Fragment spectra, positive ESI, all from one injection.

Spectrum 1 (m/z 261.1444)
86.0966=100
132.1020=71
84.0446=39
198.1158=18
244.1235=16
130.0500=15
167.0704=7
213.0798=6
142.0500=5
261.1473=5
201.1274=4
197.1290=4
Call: [M+H]+, C11H20N2O5, C(C)(C)CC(N=C(O)CCC(N)C(=O)O)C(=O)O, gamma-Glutamylleucine [level 2] No standard was run, so an isomer is possible. Belongs to Organic acids and derivatives > Carboxylic acids and derivatives. tR 2.7 min.
Annotated peaks: 261.1473 = C11H21N2O5+ precursor; 142.0500 = C6H8NO3+; 132.1020 = C6H14NO2+; 130.0500 = C5H8NO3+; 86.0966 = C5H12N+; 84.0446 = C4H6NO+

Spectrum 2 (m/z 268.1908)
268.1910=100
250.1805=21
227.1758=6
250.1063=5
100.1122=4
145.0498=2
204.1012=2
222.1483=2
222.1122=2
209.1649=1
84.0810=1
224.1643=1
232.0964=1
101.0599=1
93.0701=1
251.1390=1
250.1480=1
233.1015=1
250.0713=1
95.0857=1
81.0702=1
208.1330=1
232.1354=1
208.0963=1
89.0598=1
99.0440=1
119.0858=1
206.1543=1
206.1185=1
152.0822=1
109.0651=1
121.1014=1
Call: The ion is C15H26NO3+. Estimated probability 0.97. tR 2.8 min.
Annotated peaks: 268.1910 = C15H26NO3+ precursor; 250.1805 = C15H24NO2+ loss of H2O; 224.1643 = C13H22NO2+ loss of C2H4O; 222.1483 = C13H20NO2+ loss of C2H6O; 208.1330 = C12H18NO2+ loss of C3H8O; 206.1543 = C13H20NO+ loss of C2H6O2; 206.1185 = C12H16NO2+ loss of C3H10O; 121.1014 = C9H13+; 119.0858 = C9H11+; 109.0651 = C7H9O+; 101.0599 = C5H9O2+; 100.1122 = C6H14N+; 99.0440 = C5H7O2+; 95.0857 = C7H11+; 93.0701 = C7H9+; 84.0810 = C5H10N+; 81.0702 = C6H9+

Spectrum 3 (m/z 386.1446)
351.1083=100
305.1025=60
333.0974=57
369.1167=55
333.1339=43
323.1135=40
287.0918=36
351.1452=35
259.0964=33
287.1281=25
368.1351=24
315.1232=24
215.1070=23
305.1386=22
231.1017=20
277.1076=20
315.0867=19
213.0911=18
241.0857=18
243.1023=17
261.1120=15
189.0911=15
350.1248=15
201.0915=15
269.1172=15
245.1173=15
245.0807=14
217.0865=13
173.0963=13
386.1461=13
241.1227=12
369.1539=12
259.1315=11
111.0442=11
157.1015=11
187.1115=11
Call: The ion is C17H24NO9+. Estimated probability 1.00. tR 2.8 min.
Annotated peaks: 386.1461 = C17H24NO9+ precursor; 368.1351 = C17H22NO8+ loss of H2O; 351.1083 = C17H19O8+ loss of H2O + NH3; 350.1248 = C17H20NO7+ loss of 2 H2O; 333.0974 = C17H17O7+ loss of 2 H2O + NH3; 323.1135 = C16H19O7+ loss of CH5NO2; 315.0867 = C17H15O6+ loss of H9NO3; 305.1025 = C16H17O6+ loss of CH7NO3; 287.0918 = C16H15O5+ loss of CH9NO4; 277.1076 = C15H17O5+; 261.1120 = C15H17O4+; 259.0964 = C15H15O4+; 245.1173 = C15H17O3+; 245.0807 = C14H13O4+; 243.1023 = C15H15O3+; 241.1227 = C16H17O2+; 241.0857 = C15H13O3+; 231.1017 = C14H15O3+; 217.0865 = C13H13O3+; 215.1070 = C14H15O2+; 213.0911 = C14H13O2+; 201.0915 = C13H13O2+; 189.0911 = C12H13O2+; 187.1115 = C13H15O+; 173.0963 = C12H13O+; 157.1015 = C12H13+; 111.0442 = C6H7O2+

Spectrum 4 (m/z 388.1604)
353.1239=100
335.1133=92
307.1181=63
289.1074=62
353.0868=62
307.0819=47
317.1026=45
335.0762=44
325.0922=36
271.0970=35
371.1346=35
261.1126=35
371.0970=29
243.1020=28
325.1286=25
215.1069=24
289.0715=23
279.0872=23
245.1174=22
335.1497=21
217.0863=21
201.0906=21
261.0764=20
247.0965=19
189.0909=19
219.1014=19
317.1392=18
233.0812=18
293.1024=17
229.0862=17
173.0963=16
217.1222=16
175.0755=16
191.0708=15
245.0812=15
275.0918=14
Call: Likely formula C17H22O9 ([M+NH4]+, ion C17H26NO9+). Estimated probability 0.99. tR 2.8 min.
Annotated peaks: 371.1346 = C17H23O9+ loss of NH3; 353.1239 = C17H21O8+ loss of H2O + NH3; 335.1133 = C17H19O7+ loss of 2 H2O + NH3; 325.1286 = C16H21O7+ loss of CH5NO2; 325.0922 = C15H17O8+ loss of C2H9NO; 317.1026 = C17H17O6+ loss of H9NO3; 307.1181 = C16H19O6+ loss of CH7NO3; 307.0819 = C15H15O7+ loss of C2H11NO2; 293.1024 = C15H17O6+ loss of C2H9NO3; 289.1074 = C16H17O5+ loss of CH9NO4; 289.0715 = C15H13O6+ loss of C2H13NO3; 279.0872 = C14H15O6+; 275.0918 = C15H15O5+; 271.0970 = C16H15O4+; 261.1126 = C15H17O4+; 261.0764 = C14H13O5+; 247.0965 = C14H15O4+; 245.1174 = C15H17O3+; 245.0812 = C14H13O4+; 243.1020 = C15H15O3+; 229.0862 = C14H13O3+; 219.1014 = C13H15O3+; 217.1222 = C14H17O2+; 215.1069 = C14H15O2+; 201.0906 = C13H13O2+; 191.0708 = C11H11O3+; 189.0909 = C12H13O2+; 175.0755 = C11H11O2+; 173.0963 = C12H13O+

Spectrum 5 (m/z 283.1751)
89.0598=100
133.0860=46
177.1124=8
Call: Level 2: Hexaethylene glycol | C12H26O7 | [M+H]+ | C(CO)OCCOCCOCCOCCOCCO. Compound class: Organooxygen compounds. tR 2.9 min.
Annotated peaks: 177.1124 = C8H17O4+; 133.0860 = C6H13O3+; 89.0598 = C4H9O2+

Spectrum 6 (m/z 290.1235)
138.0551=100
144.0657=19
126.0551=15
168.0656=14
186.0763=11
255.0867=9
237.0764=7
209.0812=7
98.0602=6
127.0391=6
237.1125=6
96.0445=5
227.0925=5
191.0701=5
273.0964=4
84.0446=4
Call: The ion is C12H20NO7+. Class: Organooxygen compounds. Estimated probability 1.00. tR 2.7 min.
Annotated peaks: 273.0964 = C12H17O7+ loss of NH3; 255.0867 = C12H15O6+ loss of H2O + NH3; 237.0764 = C12H13O5+ loss of 2 H2O + NH3; 227.0925 = C11H15O5+ loss of CH5NO2; 209.0812 = C11H13O4+ loss of CH7NO3; 191.0701 = C11H11O3+ loss of CH9NO4; 186.0763 = C8H12NO4+; 168.0656 = C8H10NO3+; 144.0657 = C6H10NO3+; 138.0551 = C7H8NO2+; 127.0391 = C6H7O3+; 126.0551 = C6H8NO2+; 98.0602 = C5H8NO+; 96.0445 = C5H6NO+; 84.0446 = C4H6NO+

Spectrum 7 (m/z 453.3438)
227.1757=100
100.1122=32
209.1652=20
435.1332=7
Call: The ion is C24H45N4O4+. Estimated probability 0.91. tR 3.0 min.
Annotated peaks: 227.1757 = C12H23N2O2+; 209.1652 = C12H21N2O+; 100.1122 = C6H14N+

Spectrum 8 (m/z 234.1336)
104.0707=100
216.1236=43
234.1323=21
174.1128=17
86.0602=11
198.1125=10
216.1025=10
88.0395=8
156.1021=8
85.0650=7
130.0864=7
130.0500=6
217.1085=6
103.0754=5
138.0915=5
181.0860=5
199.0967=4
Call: Likely formula C10H19NO5 ([M+H]+, ion C10H20NO5+). Estimated probability 0.99. tR 3.0 min.
Annotated peaks: 234.1323 = C10H20NO5+ precursor; 216.1236 = C10H18NO4+ loss of H2O; 199.0967 = C10H15O4+ loss of H2O + NH3; 198.1125 = C10H16NO3+ loss of 2 H2O; 181.0860 = C10H13O3+ loss of 2 H2O + NH3; 174.1128 = C8H16NO3+ loss of C2H4O2; 156.1021 = C8H14NO2+ loss of C2H6O3; 138.0915 = C8H12NO+ loss of C2H8O4; 130.0864 = C6H12NO2+; 130.0500 = C5H8NO3+; 104.0707 = C4H10NO2+; 103.0754 = C5H11O2+; 88.0395 = C3H6NO2+; 86.0602 = C4H8NO+; 85.0650 = C5H9O+

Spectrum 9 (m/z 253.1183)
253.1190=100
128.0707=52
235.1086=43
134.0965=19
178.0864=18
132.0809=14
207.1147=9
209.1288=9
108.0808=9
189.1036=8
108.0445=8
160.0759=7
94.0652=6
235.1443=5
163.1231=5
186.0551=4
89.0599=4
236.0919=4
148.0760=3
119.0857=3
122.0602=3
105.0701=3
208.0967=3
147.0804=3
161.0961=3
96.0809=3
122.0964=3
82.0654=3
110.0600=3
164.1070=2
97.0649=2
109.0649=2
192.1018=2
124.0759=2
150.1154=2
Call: Likely formula C12H16N2O4 ([M+H]+, ion C12H17N2O4+). Estimated probability 0.83. tR 2.8 min.
Annotated peaks: 253.1190 = C12H17N2O4+ precursor; 236.0919 = C12H14NO4+ loss of NH3; 235.1086 = C12H15N2O3+ loss of H2O; 209.1288 = C11H17N2O2+ loss of CO2; 208.0967 = C11H14NO3+ loss of CH3NO; 192.1018 = C11H14NO2+ loss of CH3NO2; 186.0551 = C11H8NO2+ loss of CH9NO2; 178.0864 = C10H12NO2+ loss of C2H5NO2; 164.1070 = C10H14NO+ loss of C2H3NO3; 163.1231 = C10H15N2+ loss of C2H2O4; 161.0961 = C11H13O+ loss of CH4N2O3; 160.0759 = C10H10NO+ loss of C2H7NO3; 148.0760 = C9H10NO+; 147.0804 = C10H11O+; 134.0965 = C9H12N+; 132.0809 = C9H10N+; 128.0707 = C6H10NO2+; 124.0759 = C7H10NO+; 122.0964 = C8H12N+; 122.0602 = C7H8NO+; 119.0857 = C9H11+; 110.0600 = C6H8NO+; 109.0649 = C7H9O+; 108.0808 = C7H10N+; 108.0445 = C6H6NO+; 105.0701 = C8H9+; 97.0649 = C6H9O+; 96.0809 = C6H10N+; 94.0652 = C6H8N+; 89.0599 = C4H9O2+; 82.0654 = C5H8N+

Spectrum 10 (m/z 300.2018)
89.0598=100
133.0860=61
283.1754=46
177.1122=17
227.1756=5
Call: Best structure, with high confidence: Hexaethylene glycol, OCCOCCOCCOCCOCCOCCO (C12H26O7, [M+NH4]+). Class: Organooxygen compounds. Estimated probability 0.95. tR 2.9 min.
Annotated peaks: 283.1754 = C12H27O7+ loss of NH3; 133.0860 = C6H13O3+; 89.0598 = C4H9O2+
Chance of each structure for C12H26O7 [M+NH4]+: 95% Hexaethylene glycol, OCCOCCOCCOCCOCCOCCO; 5% something else

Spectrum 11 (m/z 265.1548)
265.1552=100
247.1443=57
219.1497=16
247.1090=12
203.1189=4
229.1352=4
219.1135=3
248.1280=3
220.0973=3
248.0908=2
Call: The ion is C14H21N2O3+. Estimated probability 1.00. tR 3.1 min.
Annotated peaks: 265.1552 = C14H21N2O3+ precursor; 248.1280 = C14H18NO3+ loss of NH3; 247.1443 = C14H19N2O2+ loss of H2O; 220.0973 = C12H14NO3+ loss of C2H7N; 219.1497 = C13H19N2O+ loss of CH2O2; 219.1135 = C12H15N2O2+ loss of C2H6O; 203.1189 = C12H15N2O+ loss of C2H6O2

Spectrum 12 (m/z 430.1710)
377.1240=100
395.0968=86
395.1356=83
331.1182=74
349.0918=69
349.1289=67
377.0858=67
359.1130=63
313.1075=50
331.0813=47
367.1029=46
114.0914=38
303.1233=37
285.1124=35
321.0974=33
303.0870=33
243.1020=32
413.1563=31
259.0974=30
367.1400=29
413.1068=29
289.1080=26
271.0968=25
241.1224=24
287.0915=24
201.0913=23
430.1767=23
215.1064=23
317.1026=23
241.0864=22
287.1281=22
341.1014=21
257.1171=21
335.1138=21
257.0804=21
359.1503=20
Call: The ion is C19H28NO10+. Estimated probability 1.00. tR 2.7 min.
Annotated peaks: 377.1240 = C19H21O8+ loss of 2 H2O + NH3; 367.1400 = C18H23O8+ loss of CH5NO2; 367.1029 = C17H19O9+ loss of C2H9NO; 359.1130 = C19H19O7+ loss of H9NO3; 349.1289 = C18H21O7+ loss of CH7NO3; 349.0918 = C17H17O8+ loss of C2H11NO2; 341.1014 = C19H17O6+ loss of H11NO4; 335.1138 = C17H19O7+ loss of C2H9NO3; 331.1182 = C18H19O6+ loss of CH9NO4; 331.0813 = C17H15O7+ loss of C2H13NO3; 321.0974 = C16H17O7+; 317.1026 = C17H17O6+; 313.1075 = C18H17O5+; 303.1233 = C17H19O5+; 303.0870 = C16H15O6+; 289.1080 = C16H17O5+; 287.1281 = C17H19O4+; 287.0915 = C16H15O5+; 285.1124 = C17H17O4+; 271.0968 = C16H15O4+; 257.1171 = C16H17O3+; 241.1224 = C16H17O2+; 215.1064 = C14H15O2+; 201.0913 = C13H13O2+

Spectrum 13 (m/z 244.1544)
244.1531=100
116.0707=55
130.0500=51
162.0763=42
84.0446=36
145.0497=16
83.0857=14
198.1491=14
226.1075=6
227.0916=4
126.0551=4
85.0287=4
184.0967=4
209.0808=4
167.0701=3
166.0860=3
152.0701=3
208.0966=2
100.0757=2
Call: The ion is C12H22NO4+. Class: Carboxylic acids and derivatives. Estimated probability 1.00. tR 2.9 min.
Annotated peaks: 244.1531 = C12H22NO4+ precursor; 198.1491 = C11H20NO2+ loss of CH2O2; 184.0967 = C9H14NO3+ loss of C3H8O; 167.0701 = C9H11O3+ loss of C3H11NO; 166.0860 = C9H12NO2+ loss of C3H10O2; 162.0763 = C6H12NO4+ loss of C6H10; 145.0497 = C6H9O4+ loss of C6H13N; 130.0500 = C5H8NO3+; 126.0551 = C6H8NO2+; 116.0707 = C5H10NO2+; 100.0757 = C5H10NO+; 85.0287 = C4H5O2+; 84.0446 = C4H6NO+; 83.0857 = C6H11+

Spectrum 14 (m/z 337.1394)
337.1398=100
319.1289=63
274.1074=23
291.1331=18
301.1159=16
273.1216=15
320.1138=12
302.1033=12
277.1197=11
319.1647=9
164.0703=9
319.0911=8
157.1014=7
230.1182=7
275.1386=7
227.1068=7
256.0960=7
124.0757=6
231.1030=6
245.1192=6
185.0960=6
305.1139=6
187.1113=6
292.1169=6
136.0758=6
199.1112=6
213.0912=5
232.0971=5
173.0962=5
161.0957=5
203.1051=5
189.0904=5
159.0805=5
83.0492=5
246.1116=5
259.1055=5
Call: The ion is C16H21N2O6+. Estimated probability 0.99. tR 2.8 min.
Annotated peaks: 337.1398 = C16H21N2O6+ precursor; 320.1138 = C16H18NO6+ loss of NH3; 319.1289 = C16H19N2O5+ loss of H2O; 305.1139 = C15H17N2O5+ loss of CH4O; 302.1033 = C16H16NO5+ loss of H2O + NH3; 291.1331 = C15H19N2O4+ loss of CH2O2; 275.1386 = C15H19N2O3+ loss of CH2O3; 274.1074 = C15H16NO4+ loss of CH5NO2; 273.1216 = C12H19NO6+•; 232.0971 = C13H14NO3+; 230.1182 = C14H16NO2+; 227.1068 = C15H15O2+; 213.0912 = C14H13O2+; 199.1112 = C14H15O+; 189.0904 = C12H13O2+; 187.1113 = C13H15O+; 185.0960 = C13H13O+; 173.0962 = C12H13O+; 164.0703 = C9H10NO2+; 161.0957 = C11H13O+; 159.0805 = C11H11O+; 157.1014 = C12H13+; 136.0758 = C8H10NO+; 124.0757 = C7H10NO+; 83.0492 = C5H7O+

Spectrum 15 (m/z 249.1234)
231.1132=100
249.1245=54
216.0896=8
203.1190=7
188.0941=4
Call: The ion is C13H17N2O3+. Estimated probability 1.00. tR 2.9 min.
Annotated peaks: 249.1245 = C13H17N2O3+ precursor; 231.1132 = C13H15N2O2+ loss of H2O; 203.1190 = C12H15N2O+ loss of CH2O2

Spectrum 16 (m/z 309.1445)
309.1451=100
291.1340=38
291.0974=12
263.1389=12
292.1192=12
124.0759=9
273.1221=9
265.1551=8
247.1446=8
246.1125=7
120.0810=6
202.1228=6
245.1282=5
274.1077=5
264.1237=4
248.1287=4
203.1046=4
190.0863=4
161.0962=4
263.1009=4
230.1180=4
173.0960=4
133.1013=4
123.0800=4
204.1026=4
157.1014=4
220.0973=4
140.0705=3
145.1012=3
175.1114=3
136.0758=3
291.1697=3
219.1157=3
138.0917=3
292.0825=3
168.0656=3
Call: The ion is C15H21N2O5+. Estimated probability 0.99. tR 2.9 min.
Annotated peaks: 309.1451 = C15H21N2O5+ precursor; 292.1192 = C15H18NO5+ loss of NH3; 291.1340 = C15H19N2O4+ loss of H2O; 274.1077 = C15H16NO4+ loss of H2O + NH3; 265.1551 = C14H21N2O3+ loss of CO2; 264.1237 = C14H18NO4+ loss of CH3NO; 263.1389 = C14H19N2O3+ loss of CH2O2; 248.1287 = C14H18NO3+ loss of CH3NO2; 247.1446 = C14H19N2O2+ loss of CH2O3; 246.1125 = C14H16NO3+ loss of CH5NO2; 245.1282 = C14H17N2O2+ loss of CH2O2 + H2O; 230.1180 = C14H16NO2+ loss of CH5NO3; 220.0973 = C12H14NO3+ loss of C3H7NO2; 204.1026 = C12H14NO2+; 202.1228 = C13H16NO+; 190.0863 = C11H12NO2+; 175.1114 = C12H15O+; 173.0960 = C12H13O+; 168.0656 = C8H10NO3+; 161.0962 = C11H13O+; 157.1014 = C12H13+; 145.1012 = C11H13+; 140.0705 = C7H10NO2+; 138.0917 = C8H12NO+; 136.0758 = C8H10NO+; 133.1013 = C10H13+; 124.0759 = C7H10NO+; 123.0800 = C8H11O+; 120.0810 = C8H10N+

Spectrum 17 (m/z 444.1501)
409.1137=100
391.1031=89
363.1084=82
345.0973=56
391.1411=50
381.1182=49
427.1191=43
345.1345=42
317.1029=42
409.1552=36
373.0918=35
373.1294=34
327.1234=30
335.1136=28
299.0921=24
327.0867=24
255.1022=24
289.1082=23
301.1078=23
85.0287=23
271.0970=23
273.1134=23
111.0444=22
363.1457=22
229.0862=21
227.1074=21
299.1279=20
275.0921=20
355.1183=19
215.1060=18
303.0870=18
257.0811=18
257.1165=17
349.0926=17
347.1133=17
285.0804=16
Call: Likely formula C19H22O11 ([M+NH4]+, ion C19H26NO11+). Estimated probability 0.97. tR 2.8 min.
Annotated peaks: 409.1137 = C19H21O10+ loss of H2O + NH3; 391.1031 = C19H19O9+ loss of 2 H2O + NH3; 381.1182 = C18H21O9+ loss of CH5NO2; 373.0918 = C19H17O8+ loss of H9NO3; 363.1084 = C18H19O8+ loss of CH7NO3; 349.0926 = C17H17O8+ loss of C2H9NO3; 347.1133 = C18H19O7+ loss of CH7NO4; 345.0973 = C18H17O7+ loss of CH9NO4; 335.1136 = C17H19O7+; 327.0867 = C18H15O6+; 317.1029 = C17H17O6+; 303.0870 = C16H15O6+; 301.1078 = C17H17O5+; 299.1279 = C18H19O4+; 299.0921 = C17H15O5+; 289.1082 = C16H17O5+; 275.0921 = C15H15O5+; 271.0970 = C16H15O4+; 257.1165 = C16H17O3+; 255.1022 = C16H15O3+; 229.0862 = C14H13O3+; 227.1074 = C15H15O2+; 215.1060 = C14H15O2+; 111.0444 = C6H7O2+; 85.0287 = C4H5O2+

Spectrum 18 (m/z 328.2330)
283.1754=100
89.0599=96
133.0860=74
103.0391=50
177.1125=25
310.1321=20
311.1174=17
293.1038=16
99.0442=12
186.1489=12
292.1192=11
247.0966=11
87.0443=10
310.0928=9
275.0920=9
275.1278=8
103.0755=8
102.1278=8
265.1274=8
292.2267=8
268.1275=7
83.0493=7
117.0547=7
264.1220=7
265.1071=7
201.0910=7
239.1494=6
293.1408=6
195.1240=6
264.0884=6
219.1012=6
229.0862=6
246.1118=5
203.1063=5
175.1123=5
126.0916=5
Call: Likely formula C14H30O7 ([M+NH4]+, ion C14H34NO7+). Class: Organooxygen compounds. Estimated probability 0.92. tR 2.9 min.
Annotated peaks: 283.1754 = C12H27O7+ loss of C2H7N; 239.1494 = C10H23O6+ loss of C4H11NO; 177.1125 = C8H17O4+; 175.1123 = C12H15O+; 133.0860 = C6H13O3+; 117.0547 = C5H9O3+; 103.0755 = C5H11O2+; 103.0391 = C4H7O3+; 99.0442 = C5H7O2+; 89.0599 = C4H9O2+; 87.0443 = C4H7O2+; 83.0493 = C5H7O+

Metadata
Source given for the study: environmental samples
Acquired on: Q Exactive
Study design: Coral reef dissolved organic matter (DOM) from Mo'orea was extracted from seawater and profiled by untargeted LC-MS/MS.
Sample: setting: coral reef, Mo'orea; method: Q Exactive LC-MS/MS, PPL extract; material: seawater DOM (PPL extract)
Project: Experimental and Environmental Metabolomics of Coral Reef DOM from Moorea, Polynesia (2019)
